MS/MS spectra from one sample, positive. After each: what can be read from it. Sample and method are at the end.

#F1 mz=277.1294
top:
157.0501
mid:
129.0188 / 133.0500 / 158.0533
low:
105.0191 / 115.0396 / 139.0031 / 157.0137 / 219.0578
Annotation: Putatively Triethyl citrate (C12H20O7, [M+H]+): CCOC(=O)CC(O)(CC(=O)OCC)C(=O)OCC. (Organic acids and derivatives / Carboxylic acids and derivatives). tR 6.5 min.
Peaks:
105.0191 C3H5O4+ (C9H16O3 lost)
115.0396 C5H7O3+ (C7H14O4 lost)
129.0188 C5H5O4+ (C7H16O3 lost)
133.0500 C5H9O4+ (C7H12O3 lost)
157.0501 C7H9O4+ (C5H12O3 lost)

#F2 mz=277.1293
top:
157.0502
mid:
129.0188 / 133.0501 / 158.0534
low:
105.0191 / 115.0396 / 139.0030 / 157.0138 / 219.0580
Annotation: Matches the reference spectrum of Triethyl citrate. Formula C12H20O7, ion [M+H]+, structure CCOC(=O)CC(O)(CC(=O)OCC)C(=O)OCC. A positional isomer or stereoisomer could give the same spectrum. tR 6.7 min.
Peaks:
105.0191 C3H5O4+ (C9H16O3 lost)
115.0396 C5H7O3+ (C7H14O4 lost)
129.0188 C5H5O4+ (C7H16O3 lost)
133.0501 C5H9O4+ (C7H12O3 lost)
157.0502 C7H9O4+ (C5H12O3 lost)

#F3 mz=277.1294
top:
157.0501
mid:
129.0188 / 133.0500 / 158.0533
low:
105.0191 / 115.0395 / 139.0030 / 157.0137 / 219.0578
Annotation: Triethyl citrate, C12H20O7, [M+H]+, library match (level 2). SMILES CCOC(=O)CC(O)(CC(=O)OCC)C(=O)OCC. tR 6.9 min.
Peaks:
105.0191 C3H5O4+ (C9H16O3 lost)
115.0395 C5H7O3+ (C7H14O4 lost)
129.0188 C5H5O4+ (C7H16O3 lost)
133.0500 C5H9O4+ (C7H12O3 lost)
157.0501 C7H9O4+ (C5H12O3 lost)

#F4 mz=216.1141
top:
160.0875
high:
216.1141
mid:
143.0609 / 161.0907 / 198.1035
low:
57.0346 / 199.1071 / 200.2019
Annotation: C12H14N3O+; most likely C12H13N3O as [M+H]+. No structure assigned. Likely class: Quinolines and derivatives. tR 7.1 min.
Possible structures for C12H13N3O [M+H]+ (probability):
CCC(=O)NNc1ccc2ccccc2n1 (in silico) (0.19)
other (0.81)
Peaks:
57.0346 C3H5O+ (C9H9N3 lost)
143.0609 C9H7N2+ (C3H7NO lost)
160.0875 C9H10N3+ (C3H4O lost)
198.1035 C12H12N3+ (H2O lost)
216.1141 C12H14N3O+ (precursor)

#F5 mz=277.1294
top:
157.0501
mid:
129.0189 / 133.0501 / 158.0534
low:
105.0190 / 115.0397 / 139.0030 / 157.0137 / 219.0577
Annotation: C12H20O7, seen as [M+H]+. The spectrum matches Triethyl citrate, CCOC(=O)CC(O)(CC(=O)OCC)C(=O)OCC (MSI level 2). Isomers are not excluded. Compound class: Organic acids and derivatives > Carboxylic acids and derivatives. tR 7.3 min.
Peaks:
105.0190 C3H5O4+ (C9H16O3 lost)
115.0397 C5H7O3+ (C7H14O4 lost)
129.0189 C5H5O4+ (C7H16O3 lost)
133.0501 C5H9O4+ (C7H12O3 lost)
157.0501 C7H9O4+ (C5H12O3 lost)

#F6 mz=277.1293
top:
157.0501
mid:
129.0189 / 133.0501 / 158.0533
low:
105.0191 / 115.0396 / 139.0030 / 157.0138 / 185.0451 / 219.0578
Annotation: Putatively Triethyl citrate (C12H20O7, [M+H]+): CCOC(=O)CC(O)(CC(=O)OCC)C(=O)OCC. tR 7.6 min.
Peaks:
105.0191 C3H5O4+ (C9H16O3 lost)
115.0396 C5H7O3+ (C7H14O4 lost)
129.0189 C5H5O4+ (C7H16O3 lost)
133.0501 C5H9O4+ (C7H12O3 lost)
157.0501 C7H9O4+ (C5H12O3 lost)

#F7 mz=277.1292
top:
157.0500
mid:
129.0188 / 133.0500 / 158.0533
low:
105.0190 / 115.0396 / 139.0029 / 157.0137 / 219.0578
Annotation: [M+H]+ of Triethyl citrate (C12H20O7); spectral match. CCOC(=O)CC(O)(CC(=O)OCC)C(=O)OCC A positional isomer or stereoisomer could give the same spectrum. tR 7.8 min.
Peaks:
105.0190 C3H5O4+ (C9H16O3 lost)
115.0396 C5H7O3+ (C7H14O4 lost)
129.0188 C5H5O4+ (C7H16O3 lost)
133.0500 C5H9O4+ (C7H12O3 lost)
157.0500 C7H9O4+ (C5H12O3 lost)

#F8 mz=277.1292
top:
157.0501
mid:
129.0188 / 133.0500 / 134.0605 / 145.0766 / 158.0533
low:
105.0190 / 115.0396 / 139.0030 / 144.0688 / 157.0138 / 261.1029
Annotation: Best structure, with high confidence: Triethyl citrate, CCOC(=O)CC(O)(CC(=O)OCC)C(=O)OCC (C12H20O7, [M+H]+). tR 8.0 min.
Possible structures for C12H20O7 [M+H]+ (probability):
Triethyl citrate, CCOC(=O)CC(O)(CC(=O)OCC)C(=O)OCC (0.93)
other (0.07)
Peaks:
105.0190 C3H5O4+ (C9H16O3 lost)
115.0396 C5H7O3+ (C7H14O4 lost)
129.0188 C5H5O4+ (C7H16O3 lost)
133.0500 C5H9O4+ (C7H12O3 lost)
157.0501 C7H9O4+ (C5H12O3 lost)

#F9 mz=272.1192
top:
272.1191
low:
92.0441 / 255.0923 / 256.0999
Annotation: C18H14N3+; most likely C18H13N3 as [M+H]+. No structure assigned. tR 8.1 min.
Peaks:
255.0923 C18H11N2+ (NH3 lost)
256.0999 C18H12N2+•
272.1191 C18H14N3+ (precursor)

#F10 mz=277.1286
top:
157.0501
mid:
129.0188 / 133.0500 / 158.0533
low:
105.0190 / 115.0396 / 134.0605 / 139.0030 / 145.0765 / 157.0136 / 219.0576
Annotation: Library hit: Triethyl citrate; C12H20O7; [M+H]+; CCOC(=O)CC(O)(CC(=O)OCC)C(=O)OCC. A positional isomer or stereoisomer could give the same spectrum. tR 8.2 min.
Peaks:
105.0190 C3H5O4+ (C9H16O3 lost)
115.0396 C5H7O3+ (C7H14O4 lost)
129.0188 C5H5O4+ (C7H16O3 lost)
133.0500 C5H9O4+ (C7H12O3 lost)
157.0501 C7H9O4+ (C5H12O3 lost)

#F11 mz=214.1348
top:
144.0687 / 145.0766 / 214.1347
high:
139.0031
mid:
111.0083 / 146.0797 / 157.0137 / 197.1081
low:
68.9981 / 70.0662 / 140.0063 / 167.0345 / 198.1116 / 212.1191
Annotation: C13H16N3+; most likely C13H15N3 as [M+H]+. No structure assigned. tR 8.3 min.
Peaks:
144.0687 C9H8N2+•
145.0766 C9H9N2+ (C4H7N lost)
197.1081 C13H13N2+ (NH3 lost)
214.1347 C13H16N3+ (precursor)

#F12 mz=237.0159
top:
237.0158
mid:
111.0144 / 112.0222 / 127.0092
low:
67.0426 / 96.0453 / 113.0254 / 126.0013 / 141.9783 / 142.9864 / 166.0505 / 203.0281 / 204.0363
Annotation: C10H9N2OS2+; most likely C10H8N2OS2 as [M+H]+. No structure assigned. tR 8.3 min.
Possible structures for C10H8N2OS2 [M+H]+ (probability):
2-(pyridin-2-yldisulfanyl)pyridin-3-ol, Oc1cccnc1SSc1ccccn1 (0.30)
6-(pyridin-2-yldisulfanyl)pyridin-3-ol, Oc1ccc(SSc2ccccn2)nc1 (0.21)
6-(pyridin-2-yldisulfanyl)-1H-pyridin-2-one, O=c1cccc(SSc2ccccn2)[nH]1 (0.03)
other (0.46)
Peaks:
111.0144 C5H5NS+•
112.0222 C5H6NS+ (C5H3NOS lost)
127.0092 C5H5NOS+•
141.9783 C5H4NS2+ (C5H5NO lost)
203.0281 C10H7N2OS+ (H2S lost)
237.0158 C10H9N2OS2+ (precursor)

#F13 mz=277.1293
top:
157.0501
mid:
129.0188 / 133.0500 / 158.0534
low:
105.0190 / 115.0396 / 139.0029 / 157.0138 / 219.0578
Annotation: [M+H]+, C12H20O7, CCOC(=O)CC(O)(CC(=O)OCC)C(=O)OCC, Triethyl citrate [level 2]. Compound class: Organic acids and derivatives / Carboxylic acids and derivatives. tR 8.3 min.
Peaks:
105.0190 C3H5O4+ (C9H16O3 lost)
115.0396 C5H7O3+ (C7H14O4 lost)
129.0188 C5H5O4+ (C7H16O3 lost)
133.0500 C5H9O4+ (C7H12O3 lost)
157.0501 C7H9O4+ (C5H12O3 lost)

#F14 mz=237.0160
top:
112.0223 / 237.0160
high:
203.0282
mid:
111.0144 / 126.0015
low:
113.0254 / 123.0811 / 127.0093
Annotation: C10H9N2OS2+; most likely C10H8N2OS2 as [M+H]+. No structure assigned. Likely class: Pyridines and derivatives. tR 8.5 min.
Possible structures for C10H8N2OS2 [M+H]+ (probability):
2-(pyridin-2-yldisulfanyl)pyridin-3-ol, Oc1cccnc1SSc1ccccn1 (0.46)
6-(pyridin-2-yldisulfanyl)pyridin-3-ol, Oc1ccc(SSc2ccccn2)nc1 (0.13)
other (0.41)
Peaks:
111.0144 C5H5NS+•
112.0223 C5H6NS+ (C5H3NOS lost)
126.0015 C5H4NOS+ (C5H5NS lost)
203.0282 C10H7N2OS+ (H2S lost)
237.0160 C10H9N2OS2+ (precursor)

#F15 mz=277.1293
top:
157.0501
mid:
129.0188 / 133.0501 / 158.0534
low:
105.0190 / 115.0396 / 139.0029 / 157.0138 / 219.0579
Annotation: Level 2: Triethyl citrate | C12H20O7 | [M+H]+ | C(=O)(CC(O)(CC(=O)OCC)C(=O)OCC)OCC. Class: Carboxylic acids and derivatives. tR 8.5 min.
Peaks:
105.0190 C3H5O4+ (C9H16O3 lost)
115.0396 C5H7O3+ (C7H14O4 lost)
129.0188 C5H5O4+ (C7H16O3 lost)
133.0501 C5H9O4+ (C7H12O3 lost)
157.0501 C7H9O4+ (C5H12O3 lost)

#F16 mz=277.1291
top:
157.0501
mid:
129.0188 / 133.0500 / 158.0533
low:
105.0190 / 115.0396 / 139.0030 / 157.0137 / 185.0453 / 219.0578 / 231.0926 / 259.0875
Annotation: C12H20O7, seen as [M+H]+. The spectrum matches Triethyl citrate, CCOC(=O)CC(O)(CC(=O)OCC)C(=O)OCC (MSI level 2). Regioisomers cannot be ruled out by MS2. tR 8.7 min.
Peaks:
105.0190 C3H5O4+ (C9H16O3 lost)
115.0396 C5H7O3+ (C7H14O4 lost)
129.0188 C5H5O4+ (C7H16O3 lost)
133.0500 C5H9O4+ (C7H12O3 lost)
157.0501 C7H9O4+ (C5H12O3 lost)

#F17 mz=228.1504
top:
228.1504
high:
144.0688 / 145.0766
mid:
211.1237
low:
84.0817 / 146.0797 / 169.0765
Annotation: C14H18N3+; most likely C14H17N3 as [M+H]+. No structure assigned. Likely class: Quinolines and derivatives. tR 8.9 min.
Peaks:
84.0817 C5H10N+ (C9H8N2 lost)
144.0688 C9H8N2+•
145.0766 C9H9N2+ (C5H9N lost)
211.1237 C14H15N2+ (NH3 lost)
228.1504 C14H18N3+ (precursor)

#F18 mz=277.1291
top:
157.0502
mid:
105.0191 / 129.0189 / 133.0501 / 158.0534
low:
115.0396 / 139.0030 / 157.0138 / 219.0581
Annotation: C12H20O7, seen as [M+H]+. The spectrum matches Triethyl citrate, CCOC(=O)CC(O)(CC(=O)OCC)C(=O)OCC (MSI level 2). A positional isomer or stereoisomer could give the same spectrum. tR 8.9 min.
Peaks:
105.0191 C3H5O4+ (C9H16O3 lost)
115.0396 C5H7O3+ (C7H14O4 lost)
129.0189 C5H5O4+ (C7H16O3 lost)
133.0501 C5H9O4+ (C7H12O3 lost)
157.0502 C7H9O4+ (C5H12O3 lost)

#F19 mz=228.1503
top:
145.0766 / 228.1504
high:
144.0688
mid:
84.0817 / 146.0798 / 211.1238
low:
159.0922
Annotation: C14H18N3+; most likely C14H17N3 as [M+H]+. No structure assigned. Likely class: Quinolines and derivatives. tR 9.2 min.
Peaks:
84.0817 C5H10N+ (C9H8N2 lost)
144.0688 C9H8N2+•
145.0766 C9H9N2+ (C5H9N lost)
211.1238 C14H15N2+ (NH3 lost)
228.1504 C14H18N3+ (precursor)

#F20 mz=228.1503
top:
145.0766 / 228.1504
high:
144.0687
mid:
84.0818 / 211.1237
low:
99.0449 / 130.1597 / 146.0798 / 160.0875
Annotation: C14H18N3+; most likely C14H17N3 as [M+H]+. No structure assigned. tR 9.4 min.
Peaks:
84.0818 C5H10N+ (C9H8N2 lost)
144.0687 C9H8N2+•
145.0766 C9H9N2+ (C5H9N lost)
211.1237 C14H15N2+ (NH3 lost)
228.1504 C14H18N3+ (precursor)

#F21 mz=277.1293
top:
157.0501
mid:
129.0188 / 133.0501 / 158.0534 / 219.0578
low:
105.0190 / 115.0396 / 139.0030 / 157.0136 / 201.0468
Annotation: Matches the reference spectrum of Triethyl citrate. Formula C12H20O7, ion [M+H]+, structure CCOC(=O)CC(O)(CC(=O)OCC)C(=O)OCC. A positional isomer or stereoisomer could give the same spectrum. tR 12.8 min.
Peaks:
105.0190 C3H5O4+ (C9H16O3 lost)
115.0396 C5H7O3+ (C7H14O4 lost)
129.0188 C5H5O4+ (C7H16O3 lost)
133.0501 C5H9O4+ (C7H12O3 lost)
157.0501 C7H9O4+ (C5H12O3 lost)

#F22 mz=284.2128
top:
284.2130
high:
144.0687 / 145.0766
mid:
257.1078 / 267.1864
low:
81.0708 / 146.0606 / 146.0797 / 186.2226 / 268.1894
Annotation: Ion C18H26N3+; neutral C18H25N3, RDBE 8; structure open. tR 12.9 min.
Peaks:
81.0708 C6H9+
144.0687 C9H8N2+•
145.0766 C9H9N2+ (C9H17N lost)
267.1864 C18H23N2+ (NH3 lost)
284.2130 C18H26N3+ (precursor)

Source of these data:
Sample origin: Homo sapiens
MS platform: Q Exactive
Study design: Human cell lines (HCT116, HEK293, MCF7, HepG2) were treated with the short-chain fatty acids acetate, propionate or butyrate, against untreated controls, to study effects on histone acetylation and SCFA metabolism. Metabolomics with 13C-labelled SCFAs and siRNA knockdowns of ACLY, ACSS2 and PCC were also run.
Material: cultured cells
Data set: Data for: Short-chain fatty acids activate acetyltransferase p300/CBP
